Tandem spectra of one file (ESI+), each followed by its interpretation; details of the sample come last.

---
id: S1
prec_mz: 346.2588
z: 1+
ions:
  302.0002: 0.11
  293.2130: 0.30  # C18H29O3+
  275.2017: 1.00  # C18H27O2+
  244.8099: 0.12
  213.1493: 0.22  # C12H21O3+
  195.1394: 0.46
  173.1180: 0.32  # C9H17O3+
  163.0011: 0.13
  162.9748: 0.35
  159.1173: 0.11  # C12H15+
  155.1071: 0.26  # C9H15O2+
  153.1503: 0.14
  149.1338: 0.14  # C11H17+
  145.1014: 0.13  # C11H13+
  133.1016: 0.17  # C10H13+
  119.0868: 0.16  # C9H11+
  109.1021: 0.27  # C8H13+
  107.0865: 0.20  # C8H11+
  105.0708: 0.12  # C8H9+
  97.1022: 0.15  # C7H13+
  96.8650: 0.21
  96.8585: 0.31
  93.0711: 0.18  # C7H9+
  81.0708: 0.29  # C6H9+
  79.0554: 0.13  # C6H7+
  67.0555: 0.25  # C5H7+
  62.0184: 0.15
Result: Composition C18H36NO5+; not identified further. (p = 0.98).

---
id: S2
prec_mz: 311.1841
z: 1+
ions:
  311.1864: 0.15  # precursor
  179.1439: 0.07  # C12H19O+
  162.9848: 0.04
  161.1335: 0.12  # C12H17+
  133.1022: 0.03
  119.0865: 0.05  # C9H11+
  115.0399: 1.00  # C5H7O3+
  97.0294: 0.82  # C5H5O2+
  96.8592: 0.05
  95.0866: 0.14  # C7H11+
  93.0712: 0.03
  91.0555: 0.04
  81.0710: 0.12  # C6H9+
  79.0555: 0.03
  69.0347: 0.46  # C4H5O+
  67.0553: 0.05  # C5H7+
Result: Composition C17H27O5+; not identified further. (p = 0.99).

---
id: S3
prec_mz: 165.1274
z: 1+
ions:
  165.1282: 1.00  # precursor
  162.9764: 0.25
  162.9509: 0.06
  153.1460: 0.10
  147.1175: 0.11  # C11H15+
  136.1276: 0.05
  133.0960: 0.05
  123.0814: 0.05  # C8H11O+
  109.0655: 0.28  # C7H9O+
  107.0865: 0.13  # C8H11+
  96.8600: 0.07
  95.0501: 0.87  # C6H7O+
Result: Composition C11H17O+; not identified further. (p = 1.00).
